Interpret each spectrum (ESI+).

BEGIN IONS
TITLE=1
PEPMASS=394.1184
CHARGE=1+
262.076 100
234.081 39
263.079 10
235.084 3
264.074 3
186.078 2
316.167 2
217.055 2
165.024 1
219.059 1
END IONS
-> Likely formula C16H19N5O5S ([M+H]+, ion C16H20N5O5S+). Likely class: Purine nucleosides. Observed at 5.0 min.

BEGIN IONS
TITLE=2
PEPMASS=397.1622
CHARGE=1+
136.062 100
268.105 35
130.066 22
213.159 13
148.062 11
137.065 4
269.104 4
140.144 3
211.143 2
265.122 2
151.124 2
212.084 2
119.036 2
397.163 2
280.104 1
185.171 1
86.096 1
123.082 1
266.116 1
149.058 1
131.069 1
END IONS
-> Likely formula C19H20N6O4 ([M+H]+, ion C19H21N6O4+). Observed at 5.1 min.
Fragment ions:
  m/z 130.066 C9H8N+
  m/z 136.062 C5H6N5+
  m/z 268.105 C10H14N5O4+ (loss of C9H7N)
  m/z 397.163 C19H21N6O4+ precursor
Possible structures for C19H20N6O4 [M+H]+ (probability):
  OCC1OC(n2cnc3c(NCc4c[nH]c5ccccc45)ncnc32)C(O)C1O (in silico), p=22%
  something else, p=78%

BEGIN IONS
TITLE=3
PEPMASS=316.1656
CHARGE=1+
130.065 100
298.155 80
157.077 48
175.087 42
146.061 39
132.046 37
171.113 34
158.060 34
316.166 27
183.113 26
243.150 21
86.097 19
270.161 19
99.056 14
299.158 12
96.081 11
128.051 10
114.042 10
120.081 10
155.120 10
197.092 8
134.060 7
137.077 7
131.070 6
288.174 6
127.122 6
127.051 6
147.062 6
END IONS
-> Level 2: C17H21N3O3 | [M+H]+ | CC(C)CC1NC(=O)C2CC3(O)c4ccccc4NC3N2C1=O A positional isomer or stereoisomer could give the same spectrum. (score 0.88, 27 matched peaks). Observed at 5.0 min.
Fragment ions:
  m/z 86.097 C5H12N+
  m/z 96.081 C6H10N+
  m/z 99.056 C4H7N2O+
  m/z 120.081 C8H10N+ (loss of C9H12N2O3)
  m/z 128.051 C9H6N+ (loss of C8H16N2O3)
  m/z 130.065 C9H8N+ (loss of C8H14N2O3)
  m/z 132.046 C8H6NO+ (loss of C9H16N2O2)
  m/z 134.060 C8H8NO+ (loss of C9H14N2O2)
  m/z 146.061 C9H8NO+ (loss of C8H14N2O2)
  m/z 157.077 C10H9N2+ (loss of C7H13NO3)
  m/z 158.060 C10H8NO+ (loss of C7H14N2O2)
  m/z 171.113 C8H15N2O2+ (loss of C9H7NO)
  m/z 175.087 C10H11N2O+ (loss of C7H11NO2)
  m/z 183.113 C9H15N2O2+ (loss of C8H7NO)
  m/z 243.150 C15H19N2O+ (loss of C2H3NO2)
  m/z 270.161 C16H20N3O+ (loss of CH2O2)
  m/z 298.155 C17H20N3O2+ (loss of H2O)
  m/z 316.166 C17H22N3O3+ precursor

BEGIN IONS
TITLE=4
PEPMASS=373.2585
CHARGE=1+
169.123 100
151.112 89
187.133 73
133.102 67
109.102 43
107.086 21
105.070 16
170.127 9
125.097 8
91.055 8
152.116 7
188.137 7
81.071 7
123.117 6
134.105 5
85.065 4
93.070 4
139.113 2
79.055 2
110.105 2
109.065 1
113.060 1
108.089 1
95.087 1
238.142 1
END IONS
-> The ion is C20H37O6+. Observed at 5.1 min.
Fragment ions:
  m/z 81.071 C6H9+
  m/z 91.055 C7H7+
  m/z 105.070 C8H9+
  m/z 107.086 C8H11+
  m/z 109.102 C8H13+
  m/z 123.117 C9H15+
  m/z 125.097 C8H13O+
  m/z 133.102 C10H13+
  m/z 151.112 C10H15O+
  m/z 169.123 C10H17O2+
  m/z 187.133 C10H19O3+ (loss of C10H18O3)

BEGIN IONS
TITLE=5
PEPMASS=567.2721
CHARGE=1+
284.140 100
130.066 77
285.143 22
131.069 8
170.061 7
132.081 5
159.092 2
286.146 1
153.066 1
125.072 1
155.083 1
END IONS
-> The ion is C32H35N6O4+. Likely class: Carboxylic acids and derivatives. Observed at 5.1 min.
Fragment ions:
  m/z 130.066 C9H8N+
  m/z 132.081 C9H10N+
  m/z 170.061 C11H8NO+
  m/z 284.140 C16H18N3O2+

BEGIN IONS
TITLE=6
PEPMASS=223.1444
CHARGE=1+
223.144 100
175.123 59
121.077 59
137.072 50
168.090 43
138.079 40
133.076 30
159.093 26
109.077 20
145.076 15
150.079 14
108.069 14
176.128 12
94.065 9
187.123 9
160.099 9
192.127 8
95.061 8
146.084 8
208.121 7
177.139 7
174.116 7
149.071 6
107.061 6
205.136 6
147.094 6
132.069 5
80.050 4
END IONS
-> The ion is C12H19N2O2+. Observed at 5.0 min.
Fragment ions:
  m/z 80.050 C5H6N+ (loss of C7H13NO2)
  m/z 94.065 C6H8N+ (loss of C6H11NO2)
  m/z 95.061 C5H7N2+ (loss of C7H12O2)
  m/z 107.061 C6H7N2+ (loss of C6H12O2)
  m/z 108.069 C6H8N2+•
  m/z 109.077 C6H9N2+ (loss of C6H10O2)
  m/z 121.077 C7H9N2+ (loss of C5H10O2)
  m/z 133.076 C8H9N2+ (loss of C4H10O2)
  m/z 137.072 C7H9N2O+ (loss of C5H10O)
  m/z 138.079 C7H10N2O+•
  m/z 145.076 C9H9N2+ (loss of C3H10O2)
  m/z 146.084 C9H10N2+•
  m/z 149.071 C8H9N2O+ (loss of C4H10O)
  m/z 150.079 C8H10N2O+•
  m/z 159.093 C10H11N2+ (loss of C2H8O2)
  m/z 168.090 C8H12N2O2+•
  m/z 174.116 C11H14N2+•
  m/z 175.123 C11H15N2+ (loss of CH4O2)
  m/z 177.139 C11H17N2+ (loss of CH2O2)
  m/z 192.127 C11H16N2O+•
  m/z 208.121 C11H16N2O2+•
  m/z 223.144 C12H19N2O2+ precursor

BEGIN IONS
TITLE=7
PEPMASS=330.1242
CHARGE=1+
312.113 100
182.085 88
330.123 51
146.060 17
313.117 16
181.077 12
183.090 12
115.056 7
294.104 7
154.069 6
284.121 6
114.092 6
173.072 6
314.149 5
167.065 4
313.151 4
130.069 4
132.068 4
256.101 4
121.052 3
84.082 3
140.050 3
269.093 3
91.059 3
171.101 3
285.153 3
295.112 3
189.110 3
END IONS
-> Likely formula C20H15N3O2 ([M+H]+, ion C20H16N3O2+). Observed at 5.2 min.
Fragment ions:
  m/z 146.060 C9H8NO+ (loss of C11H8N2O)
  m/z 173.072 C10H9N2O+ (loss of C10H7NO)
  m/z 181.077 C12H9N2+ (loss of C8H7NO2)
  m/z 182.085 C12H10N2+•
  m/z 284.121 C19H14N3+ (loss of CH2O2)
  m/z 294.104 C20H12N3+ (loss of 2 H2O)
  m/z 312.113 C20H14N3O+ (loss of H2O)
  m/z 330.123 C20H16N3O2+ precursor
Possible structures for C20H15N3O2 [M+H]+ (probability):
  OC1=Nc2ccccc2C1(O)Cc1nccc2c1[nH]c1ccccc12 (in silico), p=5%
  Oc1[nH]c(-c2c[nH]c3ccccc23)cc1C1=c2ccccc2=NC1O, p=5%
  something else, p=90%

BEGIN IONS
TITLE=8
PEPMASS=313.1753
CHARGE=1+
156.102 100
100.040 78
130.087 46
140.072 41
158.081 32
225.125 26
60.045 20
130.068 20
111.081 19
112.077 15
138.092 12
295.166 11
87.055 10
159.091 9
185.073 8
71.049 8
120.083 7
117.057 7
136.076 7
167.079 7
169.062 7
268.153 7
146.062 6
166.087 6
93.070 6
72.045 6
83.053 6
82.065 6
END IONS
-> The ion is C15H25N2O5+. Observed at 5.0 min.
Fragment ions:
  m/z 60.045 C2H6NO+
  m/z 71.049 C4H7O+
  m/z 72.045 C3H6NO+
  m/z 82.065 C5H8N+
  m/z 87.055 C3H7N2O+
  m/z 93.070 C7H9+
  m/z 100.040 C4H6NO2+
  m/z 111.081 C7H11O+
  m/z 112.077 C6H10NO+
  m/z 130.087 C6H12NO2+ (loss of C9H13NO3)
  m/z 136.076 C8H10NO+ (loss of C7H15NO4)
  m/z 138.092 C8H12NO+ (loss of C7H13NO4)
  m/z 140.072 C7H10NO2+ (loss of C8H15NO3)
  m/z 156.102 C8H14NO2+ (loss of C7H11NO3)
  m/z 158.081 C7H12NO3+ (loss of C8H13NO2)
  m/z 166.087 C9H12NO2+ (loss of C6H13NO3)
  m/z 169.062 C7H9N2O3+ (loss of C8H16O2)
  m/z 225.125 C11H17N2O3+ (loss of C4H8O2)
  m/z 295.166 C15H23N2O4+ (loss of H2O)

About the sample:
Organism or sample type: Streptomyces sp. BRA-346
Mass spectrometer: ESI-qQTOF Impact II
Sample metadata: medium: A1 medium; dose: 100 ug/ml; treatment: ampicillin
Study: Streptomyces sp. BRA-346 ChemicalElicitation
